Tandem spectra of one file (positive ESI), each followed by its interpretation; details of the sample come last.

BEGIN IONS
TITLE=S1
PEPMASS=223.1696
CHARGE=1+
223.171 44 C14H23O2+ precursor
177.092 24
167.108 23
161.134 17
153.092 16
149.133 14
149.097 20
145.102 25
135.118 12
135.081 15 C9H11O+ (loss of C5H12O)
135.045 32
133.102 32 C10H13+ (loss of C4H10O2)
131.086 38
123.081 14 C8H11O+ (loss of C6H12O)
121.102 34 C9H13+ (loss of C5H10O2)
119.086 43 C9H11+ (loss of C5H12O2)
117.071 16 C9H9+ (loss of C5H14O2)
113.060 13 C6H9O2+ (loss of C8H14)
109.102 19 C8H13+ (loss of C6H10O2)
109.065 19 C7H9O+ (loss of C7H14O)
107.086 71 C8H11+ (loss of C6H12O2)
107.050 15 C7H7O+ (loss of C7H16O)
105.071 60 C8H9+ (loss of C6H14O2)
97.065 11 C6H9O+ (loss of C8H14O)
95.086 46 C7H11+ (loss of C7H12O2)
95.050 21 C6H7O+ (loss of C8H16O)
93.070 100 C7H9+ (loss of C7H14O2)
91.055 54 C7H7+ (loss of C7H16O2)
83.050 14 C5H7O+ (loss of C9H16O)
81.070 59 C6H9+ (loss of C8H14O2)
81.034 20 C5H5O+ (loss of C9H18O)
79.055 65 C6H7+ (loss of C8H16O2)
69.070 29 C5H9+ (loss of C9H14O2)
67.055 52 C5H7+ (loss of C9H16O2)
57.070 23 C4H9+ (loss of C10H14O2)
55.055 57 C4H7+ (loss of C10H16O2)
END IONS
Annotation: Ion formula C14H23O2+; adduct and structure open. Eluted at 8.6 min.

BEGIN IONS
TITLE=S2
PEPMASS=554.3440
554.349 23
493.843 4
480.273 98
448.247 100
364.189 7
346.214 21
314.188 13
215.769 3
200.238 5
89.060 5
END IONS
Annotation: Unassigned. Eluted at 8.6 min.

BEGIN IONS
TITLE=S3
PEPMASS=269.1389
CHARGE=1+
223.133 12 C13H19O3+ (loss of CH2O2)
205.122 26 C13H17O2+ (loss of CH2O2 + H2O)
187.112 10 C13H15O+ (loss of CH6O4)
185.045 14 C8H9O5+ (loss of C6H12)
167.034 9 C8H7O4+ (loss of C6H14O)
163.075 10 C10H11O2+ (loss of C4H10O3)
159.117 12 C12H15+ (loss of C2H6O5)
149.060 13 C9H9O2+ (loss of C5H12O3)
139.112 56 C9H15O+ (loss of C5H6O4)
139.039 25 C7H7O3+ (loss of C7H14O2)
131.034 14 C5H7O4+ (loss of C9H14O)
129.018 22 C5H5O4+ (loss of C9H16O)
121.101 94 C9H13+ (loss of C5H8O5)
119.085 11 C9H11+ (loss of C5H10O5)
113.023 10 C5H5O3+ (loss of C9H16O2)
111.117 14 C8H15+ (loss of C6H6O5)
111.044 14 C6H7O2+ (loss of C8H14O3)
111.008 9 C5H3O3+ (loss of C9H18O2)
105.070 14 C8H9+ (loss of C6H12O5)
97.101 37 C7H13+ (loss of C7H8O5)
97.065 13 C6H9O+ (loss of C8H12O4)
95.085 33 C7H11+ (loss of C7H10O5)
95.049 16 C6H7O+ (loss of C8H14O4)
93.070 64 C7H9+ (loss of C7H12O5)
91.054 15 C7H7+ (loss of C7H14O5)
85.028 24 C4H5O2+ (loss of C10H16O3)
83.085 9 C6H11+ (loss of C8H10O5)
83.049 22 C5H7O+ (loss of C9H14O4)
83.013 12 C4H3O2+ (loss of C10H18O3)
81.070 25 C6H9+ (loss of C8H12O5)
79.054 18 C6H7+ (loss of C8H14O5)
69.070 100 C5H9+
69.033 9 C4H5O+
67.054 19 C5H7+
57.070 11 C4H9+
57.033 10 C3H5O+
END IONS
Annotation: Ion formula C14H21O5+; adduct and structure open. Eluted at 8.7 min.

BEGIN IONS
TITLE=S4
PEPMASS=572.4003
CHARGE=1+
398.777 6
348.355 5
259.312 5
171.140 5
133.087 5 C6H13O3+
131.070 100 C6H11O3+
110.033 7
103.075 32 C5H11O2+
89.059 12 C4H9O2+
85.065 6 C5H9O+
END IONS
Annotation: Ion C27H58NO11+, likely [M+NH4]+ of C27H54O11; structure open. Likely class: Organooxygen compounds. Eluted at 8.5 min.
Structure candidates for C27H54O11 [M+NH4]+, most likely first: CC(O)COC(C)COC(C)COC(C)COC(C)COC(C)COC(C)COC(C)COC(C)C(=O)O (in silico) (0.21); CC(O)COC(C)COC(C)COC(C)C(=O)OC(C)COC(C)COC(C)COC(C)COC(C)CO (0.06); CC(O)COC(C)COC(C)COC(C)COC(C)COC(C)COC(C)COC(C)COCCC(=O)O (0.04); other (0.69)

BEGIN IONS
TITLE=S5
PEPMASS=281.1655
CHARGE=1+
281.166 100 C18H21N2O+ precursor
253.135 10
213.103 12 C13H13N2O+ (loss of C5H8)
123.079 7
109.101 11 C8H13+ (loss of C10H8N2O)
107.086 9 C8H11+ (loss of C10H10N2O)
95.085 13 C7H11+ (loss of C11H10N2O)
91.054 8 C7H7+ (loss of C11H14N2O)
81.070 16 C6H9+
79.054 7 C6H7+
69.070 19 C5H9+
67.054 10 C5H7+
57.070 10 C4H9+
END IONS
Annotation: Tentative composition C18H21N2O+. Eluted at 8.6 min.

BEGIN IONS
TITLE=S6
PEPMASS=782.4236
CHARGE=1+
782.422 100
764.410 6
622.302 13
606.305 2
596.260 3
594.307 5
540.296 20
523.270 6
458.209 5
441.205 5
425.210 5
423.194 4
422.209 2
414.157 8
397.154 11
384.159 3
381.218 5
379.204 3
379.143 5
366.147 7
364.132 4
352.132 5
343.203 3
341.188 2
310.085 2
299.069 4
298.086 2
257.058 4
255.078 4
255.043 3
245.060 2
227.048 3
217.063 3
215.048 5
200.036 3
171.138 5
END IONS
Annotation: Unassigned. Eluted at 8.6 min.

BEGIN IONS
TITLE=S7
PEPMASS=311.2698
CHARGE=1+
311.269 100 C18H35N2O2+ precursor
204.123 9
202.107 5
185.118 2
184.096 3
130.086 6 C6H12NO2+ (loss of C12H23N)
128.070 3 C6H10NO2+ (loss of C12H25N)
111.892 2
109.101 34 C8H13+
107.085 2
103.038 2
95.085 7 C7H11+
93.069 4 C7H9+
91.054 4 C7H7+
84.080 61 C5H10N+
83.085 4 C6H11+
82.065 5 C5H8N+
81.069 7 C6H9+
69.070 5 C5H9+
67.054 19 C5H7+
60.948 2
END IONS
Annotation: Ion formula C18H35N2O2+; adduct and structure open. Eluted at 8.7 min.
Structure candidates for C18H36N2O3 [M+H-H2O]+, most likely first: Lys-C12:0, CCCCCCCCCCCC(=O)NC(CCCCN)C(=O)O (0.20); Lauroyl Lysine, CCCCCCCCCCCC(=O)NCCCCC(N)C(=O)O (0.15); other (0.65)

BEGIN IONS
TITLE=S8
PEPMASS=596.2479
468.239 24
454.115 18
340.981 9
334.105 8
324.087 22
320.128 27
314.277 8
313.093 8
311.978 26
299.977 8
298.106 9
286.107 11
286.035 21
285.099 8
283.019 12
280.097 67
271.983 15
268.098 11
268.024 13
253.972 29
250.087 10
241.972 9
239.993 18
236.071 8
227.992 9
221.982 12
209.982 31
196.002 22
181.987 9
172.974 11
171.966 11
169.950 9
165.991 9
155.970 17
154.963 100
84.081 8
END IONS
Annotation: Unassigned. Eluted at 8.5 min.

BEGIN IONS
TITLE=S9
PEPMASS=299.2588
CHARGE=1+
299.259 24 C18H35O3+ precursor
212.238 6
153.150 4
123.116 10 C9H15+ (loss of C9H20O3)
121.100 4 C9H13+ (loss of C9H22O3)
114.091 8
109.101 20 C8H13+ (loss of C10H22O3)
97.101 10 C7H13+
95.085 52 C7H11+
93.070 6 C7H9+
89.060 4
88.011 4
86.097 4
85.101 15 C6H13+
83.085 19 C6H11+
81.070 38 C6H9+
71.085 32 C5H11+
69.070 27 C5H9+
67.054 27 C5H7+
57.070 100 C4H9+
57.033 33 C3H5O+
END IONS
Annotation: Ion formula C18H35O3+; adduct and structure open. Likely class: Glycerolipids. Eluted at 8.7 min.

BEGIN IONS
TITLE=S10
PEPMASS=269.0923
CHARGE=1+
255.076 27 C14H11N2O3+ (loss of CH2)
246.001 2
227.082 100 C13H11N2O2+ (loss of C2H2O)
227.056 3
209.071 6 C13H9N2O+ (loss of C2H4O2)
187.985 2
182.995 4
182.981 3
181.076 32 C12H9N2+ (loss of C3H4O3)
169.975 4
167.107 2
158.959 3
125.985 8
121.101 3
119.085 2
116.984 3
116.971 6
109.101 3
107.085 3
98.961 9
95.085 7
93.070 4 C7H9+ (loss of C8H4N2O3)
91.054 2
81.070 7
79.054 4
69.070 6
67.054 6 C5H7+
57.070 6
END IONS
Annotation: Ion C15H13N2O3+, likely [M+H]+ of C15H12N2O3; structure open. Eluted at 8.5 min.
Structure candidates for C15H12N2O3 [M+H]+, most likely first: COC(=O)c1cc2c([nH]c3ccccc32)c(C(C)=O)n1 (0.25); COC(=O)c1cc2c([nH]c3ccccc32)c(C=CO)n1 (in silico) (0.05); COC(=O)c1nc(C=O)c2[nH]c3ccccc3c2c1C (0.05); other (0.65)

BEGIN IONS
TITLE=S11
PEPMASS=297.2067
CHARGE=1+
171.102 6 C9H15O3+ (loss of C8H14O)
153.091 4
127.112 5 C8H15O+ (loss of C9H14O3)
109.101 12 C8H13+ (loss of C9H16O4)
107.085 2
95.085 2
93.070 7 C7H9+
91.054 3
81.070 4
79.054 6 C6H7+
67.054 11 C5H7+
57.070 100 C4H9+
END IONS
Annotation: Tentative composition C17H29O4+. Eluted at 8.5 min.

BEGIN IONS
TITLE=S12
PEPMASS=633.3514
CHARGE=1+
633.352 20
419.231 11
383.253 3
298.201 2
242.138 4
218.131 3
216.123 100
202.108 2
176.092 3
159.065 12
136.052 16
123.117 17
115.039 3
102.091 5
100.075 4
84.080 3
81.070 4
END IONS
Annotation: Unknown. Eluted at 8.7 min.

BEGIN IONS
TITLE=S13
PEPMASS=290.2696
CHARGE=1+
290.270 86 C16H36NO3+ precursor
272.259 3
242.248 100 C15H32NO+ (loss of CH4O2)
205.050 2
122.081 34 C4H12NO3+ (loss of C12H24)
118.086 26 C5H12NO2+ (loss of C11H24O)
104.070 5 C4H10NO2+ (loss of C12H26O)
95.085 3
88.076 78 C4H10NO+
86.060 9 C4H8NO+
85.101 3
81.070 3
74.060 47 C3H8NO+
71.085 8 C5H11+
69.070 5 C5H9+
68.049 4
67.054 3
60.044 8 C2H6NO+
58.065 34 C3H8N+
57.070 32 C4H9+
END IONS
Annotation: Ion formula C16H36NO3+; adduct and structure open. Likely class: Organonitrogen compounds. Eluted at 8.4 min.

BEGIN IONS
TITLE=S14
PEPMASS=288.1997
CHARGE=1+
224.201 9 C14H26NO+ (loss of CH4OS)
210.222 3
181.159 2
163.148 4
121.101 4 C9H13+ (loss of C6H17NO2S)
116.071 100 C5H10NO2+ (loss of C10H20S)
112.076 2
111.080 4
107.085 3
102.055 39 C4H8NO2+ (loss of C11H22S)
98.060 3
97.101 5 C7H13+ (loss of C8H17NO2S)
97.065 5 C6H9O+ (loss of C9H21NOS)
95.085 8 C7H11+ (loss of C8H19NO2S)
88.076 4 C4H10NO+
87.080 3
86.060 4 C4H8NO+
83.085 2
73.028 4
71.085 3
69.070 6 C5H9+
58.065 3
57.070 11 C4H9+
END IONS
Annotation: Tentative composition C15H30NO2S+. Eluted at 8.5 min.
Structure candidates for C15H29NO2S [M+H]+, most likely first: 2-undecyl-1,3-thiazolidine-4-carboxylic Acid, CCCCCCCCCCCC1NC(C(=O)O)CS1 (0.29); other (0.71)

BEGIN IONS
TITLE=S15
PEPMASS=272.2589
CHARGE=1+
272.259 33 C16H34NO2+ precursor
212.238 38 C14H30N+ (loss of C2H4O2)
71.086 2
69.070 2
58.065 100 C3H8N+
57.070 6 C4H9+
END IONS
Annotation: Ion formula C16H34NO2+; adduct and structure open. Eluted at 8.6 min.
Structure candidates for C16H33NO2 [M+H]+, most likely first: 2-(Dodecyldimethylammonio)acetate, CCCCCCCCCCCC[N+](C)(C)CC(=O)[O-] (0.11); methyl 2-[dodecyl(methyl)amino]acetate, CCCCCCCCCCCCN(C)CC(=O)OC (0.04); other (0.85)

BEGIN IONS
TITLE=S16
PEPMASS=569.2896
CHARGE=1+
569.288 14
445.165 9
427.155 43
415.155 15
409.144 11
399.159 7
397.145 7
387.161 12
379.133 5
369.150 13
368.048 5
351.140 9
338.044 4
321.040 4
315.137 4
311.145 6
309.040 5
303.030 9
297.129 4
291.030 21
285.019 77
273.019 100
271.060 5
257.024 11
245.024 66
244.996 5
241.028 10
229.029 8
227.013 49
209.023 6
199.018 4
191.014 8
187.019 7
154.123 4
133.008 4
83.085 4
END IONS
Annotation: Not annotated. Eluted at 8.5 min.

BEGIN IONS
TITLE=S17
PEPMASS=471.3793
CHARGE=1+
471.380 28 C26H51N2O5+ precursor
454.354 26 C26H48NO5+ (loss of NH3)
436.344 11 C26H46NO4+ (loss of H2O + NH3)
299.259 80 C18H35O3+ (loss of C8H16N2O2)
267.206 5 C15H27N2O2+
226.929 5
220.027 5
161.095 4
155.011 12
130.086 17 C6H12NO2+
129.102 6 C6H13N2O+
122.079 5
98.984 6
84.081 100 C5H10N+
81.070 6 C6H9+
78.075 5
END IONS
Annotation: Tentative composition C26H51N2O5+. Eluted at 8.4 min.

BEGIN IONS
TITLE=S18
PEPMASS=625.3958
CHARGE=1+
409.346 3
375.205 3
358.107 4
317.021 3
299.258 100 C18H35O3+
291.155 5
239.149 5 C10H23O6+
229.046 3
177.112 4
171.138 89 C10H19O2+
155.070 3
155.010 11
133.086 23
98.984 5
95.086 4
95.049 3
89.866 2
89.060 31
87.044 9 C4H7O2+
84.081 2
END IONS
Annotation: Ion formula C34H57O10+; adduct and structure open. Eluted at 8.6 min.

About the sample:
Sample origin: Streptomyces coelicolor
Instrument: Orbitrap ID-X
Sample: method: Orbitrap ID-X LC-MS/MS; extract: butanol
Project: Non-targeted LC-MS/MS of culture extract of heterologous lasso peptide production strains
